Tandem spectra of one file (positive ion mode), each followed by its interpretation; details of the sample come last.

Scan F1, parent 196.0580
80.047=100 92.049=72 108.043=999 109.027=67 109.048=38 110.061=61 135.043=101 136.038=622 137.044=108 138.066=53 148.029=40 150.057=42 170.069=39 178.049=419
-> [M+H]+ of C9H9NO4: N-Acetyl Mesalazine, CC(=O)Nc1ccc(O)c(C(=O)O)c1. Class: Benzene and substituted derivatives. Confidence 0.96. Eluted at 43 s.
Peak assignments: m/z 178.049 C9H8NO3+ (H2O lost) | m/z 150.057 C8H8NO2+ (CH2O2 lost) | m/z 136.038 C7H6NO2+ (C2H4O2 lost) | m/z 135.043 C8H7O2+ (CH3NO2 lost) | m/z 110.061 C6H8NO+ (C3H2O3 lost) | m/z 109.027 C6H5O2+ (C3H5NO2 lost) | m/z 108.043 C6H6NO+ (C3H4O3 lost) | m/z 92.049 C6H6N+
Structure candidates for C9H9NO4 [M+H]+, most likely first: N-Acetyl Mesalazine, CC(=O)Nc1ccc(O)c(C(=O)O)c1 0.96 | something else 0.04

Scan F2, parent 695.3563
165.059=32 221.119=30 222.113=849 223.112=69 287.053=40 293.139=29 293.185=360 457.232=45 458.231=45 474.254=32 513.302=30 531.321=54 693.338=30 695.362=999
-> Likely formula C37H50N4O9 ([M+H]+, ion C37H51N4O9+). Confidence 0.95. Eluted at 48 s.
Peak assignments: m/z 695.362 C37H51N4O9+ precursor | m/z 223.112 C16H15O+ | m/z 222.113 C12H16NO3+
Structure candidates for C37H50N4O9 [M+H]+, most likely first: O=C(CCc1ccc(O)c(O)c1)NCCCNCCCCN(CCCNC(=O)CCc1ccc(O)c(O)c1)C(=O)CCc1ccc(O)c(O)c1 (in silico) 0.18 | NCCCN(CCCCN(CCCNC(=O)CCc1ccc(O)c(O)c1)C(=O)CCc1ccc(O)c(O)c1)C(=O)CCc1ccc(O)c(O)c1 0.15 | NCCCNCCCCNCCC(C(=O)CCc1ccc(O)c(O)c1)N(C(=O)CCc1ccc(O)c(O)c1)C(=O)CCc1ccc(O)c(O)c1 0.07 | something else 0.60

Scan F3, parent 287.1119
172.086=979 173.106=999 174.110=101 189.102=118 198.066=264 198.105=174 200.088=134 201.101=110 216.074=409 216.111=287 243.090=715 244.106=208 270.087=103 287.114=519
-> Likely formula C14H14N4O3 ([M+H]+, ion C14H15N4O3+). Class: Pteridines and derivatives. Confidence 0.96. Eluted at 51 s.
Peak assignments: m/z 287.114 C14H15N4O3+ precursor | m/z 270.087 C14H12N3O3+ (NH3 lost) | m/z 244.106 C13H14N3O2+ (HNCO lost) | m/z 243.090 C12H11N4O2+ (C2H4O lost) | m/z 216.111 C12H14N3O+ (C2HNO2 lost) | m/z 201.101 C12H13N2O+ (C2H2N2O2 lost) | m/z 198.105 C12H12N3+ (C2H3NO3 lost) | m/z 198.066 C11H8N3O+ (C3H7NO2 lost) | m/z 189.102 C11H13N2O+ (C3H2N2O2 lost) | m/z 173.106 C11H13N2+ | m/z 172.086 C10H10N3+
Structure candidates for C14H14N4O3 [M+H]+, most likely first: 10-(2-hydroxyethyl)-7,8-dimethylbenzo[g]pteridine-2,4-dione, Cc1cc2nc3c(=O)[nH]c(=O)nc-3n(CCO)c2cc1C 0.56 | something else 0.44

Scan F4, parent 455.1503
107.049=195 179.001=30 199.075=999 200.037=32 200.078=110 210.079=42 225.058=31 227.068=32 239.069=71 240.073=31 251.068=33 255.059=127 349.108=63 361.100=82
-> Likely formula C28H22O6 ([M+H]+, ion C28H23O6+). Confidence 0.98. Eluted at 57 s.
Peak assignments: m/z 349.108 C21H17O5+ | m/z 239.069 C15H11O3+ | m/z 199.075 C13H11O2+ | m/z 107.049 C7H7O+
Structure candidates for C28H22O6 [M+H]+, most likely first: epsilon-viniferin, Oc1ccc(C=Cc2cc(O)cc3c2C(c2cc(O)cc(O)c2)C(c2ccc(O)cc2)O3)cc1 0.30 | Ampelopsin F, Oc1ccc(C2c3c(O)cc(O)cc3C3c4c(O)cc(O)cc4C2C3c2ccc(O)cc2)cc1 0.19 | Pallidol, Oc1ccc(C2c3c(O)cc(O)cc3C3C(c4ccc(O)cc4)c4c(O)cc(O)cc4C23)cc1 0.11 | Quadrangularin A, Oc1ccc(C=C2c3cc(O)cc(O)c3C(c3ccc(O)cc3)C2c2cc(O)cc(O)c2)cc1 0.09 | Oc1ccc(C=Cc2cc(O)cc3c2C(c2ccc(O)cc2)C(c2cc(O)cc(O)c2)O3)cc1 0.06 | something else 0.25

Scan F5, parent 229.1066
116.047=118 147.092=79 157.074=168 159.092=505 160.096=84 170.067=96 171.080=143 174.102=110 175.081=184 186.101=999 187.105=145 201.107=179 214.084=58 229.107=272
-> Likely formula C12H12N4O ([M+H]+, ion C12H13N4O+). Confidence 0.90. Eluted at 133 s.
Peak assignments: m/z 229.107 C12H13N4O+ precursor | m/z 186.101 C11H12N3+ (HNCO lost) | m/z 174.102 C10H12N3+ (C2HNO lost) | m/z 159.092 C10H11N2+ (C2H2N2O lost) | m/z 147.092 C9H11N2+ (C3H2N2O lost)

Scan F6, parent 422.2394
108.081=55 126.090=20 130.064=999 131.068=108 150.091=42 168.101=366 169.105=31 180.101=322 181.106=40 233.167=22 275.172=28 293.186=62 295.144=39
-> Likely formula C25H31N3O3 ([M+H]+, ion C25H32N3O3+). Confidence 0.90. Eluted at 212 s.
Peak assignments: m/z 293.186 C16H25N2O3+ | m/z 180.101 C10H14NO2+ | m/z 168.101 C9H14NO2+ | m/z 150.091 C9H12NO+ | m/z 130.064 C9H8N+ | m/z 108.081 C7H10N+

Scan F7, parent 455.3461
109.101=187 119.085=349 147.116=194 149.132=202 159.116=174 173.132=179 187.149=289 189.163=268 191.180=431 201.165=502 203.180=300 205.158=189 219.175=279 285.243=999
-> The ion is C30H47O3+. Class: Prenol lipids. Confidence 0.99. Eluted at 272 s.
Peak assignments: m/z 285.243 C17H33O3+ | m/z 219.175 C15H23O+ | m/z 205.158 C14H21O+ | m/z 203.180 C15H23+ | m/z 201.165 C15H21+ | m/z 191.180 C14H23+ | m/z 189.163 C14H21+ | m/z 187.149 C14H19+ | m/z 173.132 C13H17+ | m/z 159.116 C12H15+ | m/z 149.132 C11H17+ | m/z 147.116 C11H15+ | m/z 119.085 C9H11+ | m/z 109.101 C8H13+
Structure candidates for C30H46O3 [M+H]+, most likely first: Randialic acid B, CC1=C2C3=CCC4C5(C)CCC(O)C(C)(C)C5CCC4(C)C3(C)CCC2(C(=O)O)CCC1C 0.11 | something else 0.89

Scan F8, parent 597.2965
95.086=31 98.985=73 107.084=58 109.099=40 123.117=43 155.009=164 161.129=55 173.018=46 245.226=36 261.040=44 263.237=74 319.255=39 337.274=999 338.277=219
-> [M+H]+ of LPI 18:2, C27H49O12P. Confidence 0.93. Eluted at 283 s.
Peak assignments: m/z 337.274 C21H37O3+ | m/z 263.237 C18H31O+ | m/z 261.040 C13H9O6+ | m/z 155.009 C3H8O5P+ | m/z 123.117 C9H15+ | m/z 107.084 C8H11+ | m/z 98.985 H4O4P+

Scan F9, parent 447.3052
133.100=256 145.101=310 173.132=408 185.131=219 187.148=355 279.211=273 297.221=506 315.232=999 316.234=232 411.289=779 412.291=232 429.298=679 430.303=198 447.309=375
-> Likely formula C27H42O5 ([M+H]+, ion C27H43O5+). Class: Prenol lipids. Confidence 0.92. Eluted at 291 s.
Peak assignments: m/z 447.309 C27H43O5+ precursor | m/z 429.298 C27H41O4+ (H2O lost) | m/z 411.289 C27H39O3+ (2 H2O lost) | m/z 315.232 C21H31O2+ | m/z 297.221 C21H29O+ | m/z 187.148 C14H19+ | m/z 185.131 C14H17+ | m/z 173.132 C13H17+ | m/z 145.101 C11H13+ | m/z 133.100 C10H13+
Structure candidates for C27H42O5 [M+H]+, most likely first: CC1CCC2(OC1)OC1CC3C4CCC5CC(O)C(O)CC5(C)C4CC(=O)C3(C)C1C2C 0.25 | CC1CCC2(OC1)OC1CC3C4CCC5CC(O)CCC5(C)C4CC(=O)C3(C)C1(O)C2C 0.12 | CC1CCC2(OC1)OC1(O)CC3C4CCC5CC(O)CCC5(C)C4CC(=O)C3(C)C1C2C 0.04 | something else 0.59

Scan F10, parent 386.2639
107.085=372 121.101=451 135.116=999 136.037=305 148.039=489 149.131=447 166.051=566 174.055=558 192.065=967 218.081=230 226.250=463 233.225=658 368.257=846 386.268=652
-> The ion is C24H36NO3+. Confidence 0.98. Eluted at 292 s.
Peak assignments: m/z 386.268 C24H36NO3+ precursor | m/z 368.257 C24H34NO2+ (H2O lost) | m/z 233.225 C17H29+ | m/z 218.081 C12H12NO3+ | m/z 192.065 C10H10NO3+ | m/z 174.055 C10H8NO2+ | m/z 166.051 C8H8NO3+ | m/z 149.131 C11H17+ | m/z 148.039 C8H6NO2+ | m/z 135.116 C10H15+ | m/z 121.101 C9H13+ | m/z 107.085 C8H11+

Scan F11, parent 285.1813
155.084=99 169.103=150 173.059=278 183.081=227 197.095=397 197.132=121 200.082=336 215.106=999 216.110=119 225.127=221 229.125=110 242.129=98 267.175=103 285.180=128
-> The ion is C19H25O2+. Confidence 1.00. Eluted at 301 s.
Peak assignments: m/z 267.175 C19H23O+ (H2O lost) | m/z 225.127 C16H17O+ (C3H8O lost) | m/z 215.106 C14H15O2+ (C5H10 lost) | m/z 197.132 C15H17+ (C4H8O2 lost) | m/z 197.095 C14H13O+ (C5H12O lost) | m/z 183.081 C13H11O+ | m/z 173.059 C11H9O2+ | m/z 169.103 C13H13+ | m/z 155.084 C12H11+

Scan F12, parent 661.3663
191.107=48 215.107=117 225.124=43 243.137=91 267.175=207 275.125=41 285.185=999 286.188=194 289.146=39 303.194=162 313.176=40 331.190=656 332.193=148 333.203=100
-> The ion is C40H53O8+. Class: Prenol lipids. Confidence 0.99. Eluted at 303 s.
Peak assignments: m/z 333.203 C20H29O4+ | m/z 331.190 C20H27O4+ | m/z 303.194 C19H27O3+ | m/z 285.185 C19H25O2+ | m/z 275.125 C16H19O4+ | m/z 267.175 C19H23O+ | m/z 243.137 C16H19O2+ | m/z 215.107 C14H15O2+ | m/z 191.107 C12H15O2+

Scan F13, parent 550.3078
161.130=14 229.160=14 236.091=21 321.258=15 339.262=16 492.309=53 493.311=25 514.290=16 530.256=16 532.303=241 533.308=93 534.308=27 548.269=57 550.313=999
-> Likely formula C31H45NO6 ([M+Na]+, ion C31H45NNaO6+). Class: Steroids and steroid derivatives. Confidence 0.96. Eluted at 305 s.
Peak assignments: m/z 550.313 C31H45NNaO6+ precursor | m/z 532.303 C31H43NNaO5+ (H2O lost) | m/z 339.262 C22H36NaO+ | m/z 229.160 C16H21O+
Structure candidates for C31H45NO6 [M+Na]+, most likely first: CC(CCC(=O)Nc1ccc(O)c(C(=O)O)c1)C1CCC2C3CCC4CC(O)CCC4(C)C3CC(O)C12C (in silico) 0.15 | CC(CCC(=O)Nc1ccc(O)c(C(=O)O)c1)C1CCC2C3C(O)CC4CC(O)CCC4(C)C3CCC12C 0.05 | something else 0.80

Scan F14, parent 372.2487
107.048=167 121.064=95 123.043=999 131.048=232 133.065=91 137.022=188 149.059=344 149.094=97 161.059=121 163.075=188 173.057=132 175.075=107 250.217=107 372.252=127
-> Likely formula C23H33NO3 ([M+H]+, ion C23H34NO3+). Confidence 0.92. Eluted at 317 s.
Peak assignments: m/z 372.252 C23H34NO3+ precursor | m/z 250.217 C16H28NO+ | m/z 175.075 C11H11O2+ | m/z 163.075 C10H11O2+ | m/z 161.059 C10H9O2+ | m/z 149.059 C9H9O2+ | m/z 137.022 C7H5O3+ | m/z 133.065 C9H9O+ | m/z 131.048 C9H7O+ | m/z 123.043 C7H7O2+ | m/z 121.064 C8H9O+ | m/z 107.048 C7H7O+
Structure candidates for C23H33NO3 [M+H]+, most likely first: CC(C)CNC(=O)C=CC=CCCCCCCC=Cc1ccc(O)c(O)c1 (in silico) 0.17 | CC(C)CNC(=O)C=CCCCCCCCC=Cc1ccc2c(c1)OCO2 0.08 | something else 0.75

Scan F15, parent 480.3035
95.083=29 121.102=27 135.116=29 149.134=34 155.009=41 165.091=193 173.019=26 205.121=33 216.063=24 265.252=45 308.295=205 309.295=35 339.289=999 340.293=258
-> Likely formula C23H46NO7P ([M+H]+, ion C23H47NO7P+). Class: Glycerophospholipids. Confidence 0.94. Eluted at 354 s.
Peak assignments: m/z 339.289 C21H39O3+ | m/z 308.295 C20H38NO+ | m/z 265.252 C18H33O+ | m/z 165.091 C10H13O2+ | m/z 155.009 C3H8O5P+

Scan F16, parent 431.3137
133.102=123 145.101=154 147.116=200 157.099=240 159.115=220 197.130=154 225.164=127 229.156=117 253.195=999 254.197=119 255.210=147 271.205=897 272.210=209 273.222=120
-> Likely formula C27H42O4 ([M+H]+, ion C27H43O4+). Class: Steroids and steroid derivatives. Confidence 0.93. Eluted at 373 s.
Peak assignments: m/z 273.222 C19H29O+ | m/z 271.205 C19H27O+ | m/z 255.210 C19H27+ | m/z 253.195 C19H25+ | m/z 225.164 C17H21+ | m/z 197.130 C15H17+ | m/z 159.115 C12H15+ | m/z 157.099 C12H13+ | m/z 147.116 C11H15+ | m/z 145.101 C11H13+ | m/z 133.102 C10H13+

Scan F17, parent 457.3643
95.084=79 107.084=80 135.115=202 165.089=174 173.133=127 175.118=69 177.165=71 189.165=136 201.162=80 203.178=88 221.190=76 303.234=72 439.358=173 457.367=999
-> The ion is C30H49O3+. Confidence 0.92. Eluted at 387 s.
Peak assignments: m/z 457.367 C30H49O3+ precursor | m/z 439.358 C30H47O2+ (H2O lost) | m/z 303.234 C20H31O2+ | m/z 221.190 C15H25O+ | m/z 203.178 C15H23+ | m/z 201.162 C15H21+ | m/z 189.165 C14H21+ | m/z 177.165 C13H21+ | m/z 173.133 C13H17+ | m/z 135.115 C10H15+ | m/z 107.084 C8H11+ | m/z 95.084 C7H11+

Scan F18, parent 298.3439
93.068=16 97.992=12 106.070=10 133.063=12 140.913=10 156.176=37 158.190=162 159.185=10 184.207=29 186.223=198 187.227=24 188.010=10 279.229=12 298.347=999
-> The ion is C20H44N+. Class: Organonitrogen compounds. Confidence 1.00. Eluted at 393 s.
Peak assignments: m/z 298.347 C20H44N+ precursor | m/z 186.223 C12H28N+ | m/z 184.207 C12H26N+ | m/z 158.190 C10H24N+ | m/z 156.176 C10H22N+

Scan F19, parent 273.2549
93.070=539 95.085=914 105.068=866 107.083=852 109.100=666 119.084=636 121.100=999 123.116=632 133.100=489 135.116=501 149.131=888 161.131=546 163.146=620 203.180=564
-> The ion is C20H33+. Confidence 1.00. Eluted at 411 s.
Peak assignments: m/z 203.180 C15H23+ (C5H10 lost) | m/z 163.146 C12H19+ | m/z 161.131 C12H17+ | m/z 149.131 C11H17+ | m/z 135.116 C10H15+ | m/z 133.100 C10H13+ | m/z 123.116 C9H15+ | m/z 121.100 C9H13+ | m/z 119.084 C9H11+ | m/z 109.100 C8H13+ | m/z 105.068 C8H9+ | m/z 95.085 C7H11+ | m/z 93.070 C7H9+

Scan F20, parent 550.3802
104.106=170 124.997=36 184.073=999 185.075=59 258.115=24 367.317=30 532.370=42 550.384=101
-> [M+H]+ of LPC 20:1, C28H56NO7P. Confidence 1.00. Eluted at 437 s.
Peak assignments: m/z 550.384 C28H57NO7P+ precursor | m/z 532.370 C28H55NO6P+ (H2O lost) | m/z 184.073 C5H15NO4P+ | m/z 104.106 C5H14NO+

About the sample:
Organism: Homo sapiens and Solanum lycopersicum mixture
Acquired on: maXis
Study design: Benchmark dataset of defined mixtures of four extracts (NIST human serum, two human fecal samples, tomato seedling) at different ratios, run in triplicate. Three chromatographic conditions were run on a qTOF to test ordination methods.
Material: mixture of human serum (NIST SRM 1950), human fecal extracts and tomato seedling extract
Extract: 70/30 methanol/water, SPE Oasis HLB
Serum percent: 0
Project: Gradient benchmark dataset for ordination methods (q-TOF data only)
